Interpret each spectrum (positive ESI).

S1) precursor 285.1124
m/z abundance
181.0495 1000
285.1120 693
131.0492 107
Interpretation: Ion C17H17O4+, likely [M+H]+ of C17H16O4; structure open. Likely class: Flavonoids. Eluted at 7.9 min.
Peak formulas, by exact mass: m/z 131.0492 C9H7O+ | m/z 181.0495 C9H9O4+ | m/z 285.1120 C17H17O4+ (precursor)

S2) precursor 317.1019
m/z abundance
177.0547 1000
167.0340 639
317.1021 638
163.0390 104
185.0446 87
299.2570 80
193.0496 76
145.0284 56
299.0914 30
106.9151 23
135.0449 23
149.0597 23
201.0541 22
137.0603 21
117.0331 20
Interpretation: Level 3: related to the [M+H]+ ion of 2',3-Dihydroxy-4,4',6'-Trimethoxychalcone, COc1cc(O)c(C(=O)C=Cc2ccc(OC)c(O)c2)c(OC)c1, with -CH2 (-14.0157 Da). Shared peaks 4, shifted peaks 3. Likely C17H16O6, observed as [M+H]+. Reads as one CH2 fewer (demethylated form or lower homolog). The scaffold is a hypothesis. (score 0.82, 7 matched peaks). Eluted at 7.7 min.
Peak formulas, by exact mass: m/z 117.0331 C8H5O+ | m/z 135.0449 C8H7O2+ | m/z 137.0603 C8H9O2+ | m/z 145.0284 C9H5O2+ | m/z 149.0597 C9H9O2+ | m/z 163.0390 C9H7O3+ | m/z 167.0340 C8H7O4+ | m/z 177.0547 C10H9O3+ | m/z 299.0914 C17H15O5+ loss of H2O | m/z 317.1021 C17H17O6+ (precursor)

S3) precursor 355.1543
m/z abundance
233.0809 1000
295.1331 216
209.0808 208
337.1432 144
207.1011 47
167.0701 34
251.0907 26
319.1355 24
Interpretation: Ion formula C21H23O5+; adduct and structure open. Eluted at 7.9 min.
Peak formulas, by exact mass: m/z 207.1011 C12H15O3+ | m/z 209.0808 C11H13O4+ | m/z 233.0809 C13H13O4+ | m/z 295.1331 C19H19O3+ loss of C2H4O2 | m/z 337.1432 C21H21O4+ loss of H2O

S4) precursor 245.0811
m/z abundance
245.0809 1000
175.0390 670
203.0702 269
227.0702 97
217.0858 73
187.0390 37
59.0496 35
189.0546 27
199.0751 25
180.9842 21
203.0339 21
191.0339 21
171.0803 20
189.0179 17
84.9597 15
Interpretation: Ion C14H13O4+, likely [M+H]+ of C14H12O4; structure open. Likely class: Coumarins and derivatives. Eluted at 8.0 min.
Peak formulas, by exact mass: m/z 59.0496 C3H7O+ | m/z 175.0390 C10H7O3+ loss of C4H6O | m/z 187.0390 C11H7O3+ loss of C3H6O | m/z 203.0702 C12H11O3+ loss of C2H2O | m/z 217.0858 C13H13O3+ loss of CO | m/z 227.0702 C14H11O3+ loss of H2O | m/z 245.0809 C14H13O4+ (precursor)

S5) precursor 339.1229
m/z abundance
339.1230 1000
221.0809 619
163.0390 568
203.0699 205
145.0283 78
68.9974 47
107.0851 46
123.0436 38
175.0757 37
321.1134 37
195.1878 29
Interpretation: Ion formula C20H19O5+; adduct and structure open. Eluted at 8.1 min.
Peak formulas, by exact mass: m/z 68.9974 C3HO2+ | m/z 107.0851 C8H11+ | m/z 123.0436 C7H7O2+ | m/z 145.0283 C9H5O2+ | m/z 163.0390 C9H7O3+ | m/z 175.0757 C11H11O2+ | m/z 203.0699 C12H11O3+ | m/z 221.0809 C12H13O4+ | m/z 339.1230 C20H19O5+ (precursor)

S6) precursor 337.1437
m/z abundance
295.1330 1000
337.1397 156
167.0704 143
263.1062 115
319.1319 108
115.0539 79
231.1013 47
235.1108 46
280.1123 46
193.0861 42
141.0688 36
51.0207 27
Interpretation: Ion formula C21H21O4+; adduct and structure open. Eluted at 7.9 min.
Peak formulas, by exact mass: m/z 115.0539 C9H7+ | m/z 167.0704 C9H11O3+ | m/z 193.0861 C11H13O3+ | m/z 231.1013 C14H15O3+ | m/z 235.1108 C17H15O+ | m/z 263.1062 C18H15O2+ loss of C3H6O2 | m/z 295.1330 C19H19O3+ loss of C2H2O | m/z 319.1319 C21H19O3+ loss of H2O | m/z 337.1397 C21H21O4+ (precursor)

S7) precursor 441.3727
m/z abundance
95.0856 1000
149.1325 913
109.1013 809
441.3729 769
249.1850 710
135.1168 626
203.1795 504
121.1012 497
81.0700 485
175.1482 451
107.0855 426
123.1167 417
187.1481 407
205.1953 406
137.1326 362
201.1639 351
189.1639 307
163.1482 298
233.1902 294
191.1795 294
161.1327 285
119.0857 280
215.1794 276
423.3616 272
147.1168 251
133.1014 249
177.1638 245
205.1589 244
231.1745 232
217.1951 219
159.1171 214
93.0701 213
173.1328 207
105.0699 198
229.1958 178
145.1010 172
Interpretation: Ion formula C30H49O2+; adduct and structure open. Likely class: Prenol lipids. Eluted at 8.1 min.
Peak formulas, by exact mass: m/z 81.0700 C6H9+ | m/z 93.0701 C7H9+ | m/z 95.0856 C7H11+ | m/z 105.0699 C8H9+ | m/z 107.0855 C8H11+ | m/z 109.1013 C8H13+ | m/z 119.0857 C9H11+ | m/z 121.1012 C9H13+ | m/z 123.1167 C9H15+ | m/z 133.1014 C10H13+ | m/z 135.1168 C10H15+ | m/z 137.1326 C10H17+ | m/z 145.1010 C11H13+ | m/z 147.1168 C11H15+ | m/z 149.1325 C11H17+ | m/z 159.1171 C12H15+ | m/z 161.1327 C12H17+ | m/z 163.1482 C12H19+ | m/z 173.1328 C13H17+ | m/z 175.1482 C13H19+ | m/z 177.1638 C13H21+ | m/z 187.1481 C14H19+ | m/z 189.1639 C14H21+ | m/z 191.1795 C14H23+ | m/z 201.1639 C15H21+ | m/z 203.1795 C15H23+ | m/z 205.1589 C14H21O+ | m/z 205.1953 C15H25+ | m/z 215.1794 C16H23+ | m/z 217.1951 C16H25+ | m/z 229.1958 C17H25+ | m/z 231.1745 C16H23O+ | m/z 233.1902 C16H25O+ | m/z 249.1850 C16H25O2+ | m/z 423.3616 C30H47O+ loss of H2O | m/z 441.3729 C30H49O2+ (precursor)

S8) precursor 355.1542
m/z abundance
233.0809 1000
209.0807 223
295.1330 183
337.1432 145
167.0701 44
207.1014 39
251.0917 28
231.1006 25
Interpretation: Ion formula C21H23O5+; adduct and structure open. Eluted at 8.2 min.
Peak formulas, by exact mass: m/z 167.0701 C9H11O3+ | m/z 209.0807 C11H13O4+ | m/z 233.0809 C13H13O4+ | m/z 295.1330 C19H19O3+ loss of C2H4O2 | m/z 337.1432 C21H21O4+ loss of H2O

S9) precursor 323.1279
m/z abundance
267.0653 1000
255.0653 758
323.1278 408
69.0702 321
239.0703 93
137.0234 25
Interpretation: [M+H]+ of neobavaisoflavone (C20H18O4); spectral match. CC(C)=CCc1cc(-c2coc3cc(O)ccc3c2=O)ccc1O. Compound class: Isoflavonoids. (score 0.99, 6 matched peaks). Eluted at 8.1 min.
Peak formulas, by exact mass: m/z 69.0702 C5H9+ (*CC=C(C)C) | m/z 137.0234 C7H5O3+ | m/z 239.0703 C15H11O3+ loss of C5H8O | m/z 255.0653 C15H11O4+ (*c1cc(-c2coc3cc(O)ccc3c2=O)ccc1O) | m/z 267.0653 C16H11O4+ (*Cc1cc(-c2coc3cc(O)ccc3c2=O)ccc1O) | m/z 323.1278 C20H19O4+ (precursor)

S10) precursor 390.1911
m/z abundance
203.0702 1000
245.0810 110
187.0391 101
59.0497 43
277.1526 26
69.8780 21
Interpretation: Ion formula C21H28NO6+; adduct and structure open. Likely class: Coumarins and derivatives. Eluted at 8.1 min.
Peak formulas, by exact mass: m/z 59.0497 C3H7O+ | m/z 187.0391 C11H7O3+ | m/z 203.0702 C12H11O3+ | m/z 245.0810 C14H13O4+

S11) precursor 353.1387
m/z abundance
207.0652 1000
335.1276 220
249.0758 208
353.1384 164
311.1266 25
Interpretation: Ion formula C21H21O5+; adduct and structure open. Eluted at 7.5 min.
Peak formulas, by exact mass: m/z 207.0652 C11H11O4+ | m/z 249.0758 C13H13O5+ | m/z 335.1276 C21H19O4+ loss of H2O | m/z 353.1384 C21H21O5+ (precursor)

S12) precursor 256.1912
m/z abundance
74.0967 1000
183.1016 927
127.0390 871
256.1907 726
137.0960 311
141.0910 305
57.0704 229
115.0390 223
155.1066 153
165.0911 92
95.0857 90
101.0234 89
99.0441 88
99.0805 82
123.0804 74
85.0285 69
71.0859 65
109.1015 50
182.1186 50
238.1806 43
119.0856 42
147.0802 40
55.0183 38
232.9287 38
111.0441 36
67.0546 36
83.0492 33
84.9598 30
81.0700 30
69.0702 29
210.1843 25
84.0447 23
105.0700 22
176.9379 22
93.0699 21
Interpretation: Ion C14H26NO3+, likely [M+H]+ of C14H25NO3; structure open. Eluted at 7.2 min.
Peak formulas, by exact mass: m/z 57.0704 C4H9+ | m/z 71.0859 C5H11+ | m/z 74.0967 C4H12N+ | m/z 85.0285 C4H5O2+ | m/z 95.0857 C7H11+ | m/z 99.0441 C5H7O2+ | m/z 99.0805 C6H11O+ | m/z 101.0234 C4H5O3+ | m/z 109.1015 C8H13+ | m/z 115.0390 C5H7O3+ | m/z 119.0856 C9H11+ | m/z 123.0804 C8H11O+ | m/z 127.0390 C6H7O3+ | m/z 137.0960 C9H13O+ | m/z 141.0910 C8H13O2+ | m/z 155.1066 C9H15O2+ | m/z 183.1016 C10H15O3+ loss of C4H11N | m/z 238.1806 C14H24NO2+ loss of H2O | m/z 256.1907 C14H26NO3+ (precursor)
Chance of each structure for C14H25NO3 [M+H]+: 5-hexanoyl-5-hydroxy-1-(2-methylpropyl)pyrrolidin-2-one, CCCCCC(=O)C1(O)CCC(=O)N1CC(C)C 0.10 | not listed 0.90

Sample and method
MS platform: Q Exactive
Preparation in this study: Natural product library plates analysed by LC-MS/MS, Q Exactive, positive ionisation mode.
Sample: method: Q Exactive, positive mode; material: natural product library plate
Dataset: NIH NPAC ACONN Natural Products - Q-Exactive - Positive
Tags: Natural Products
Repository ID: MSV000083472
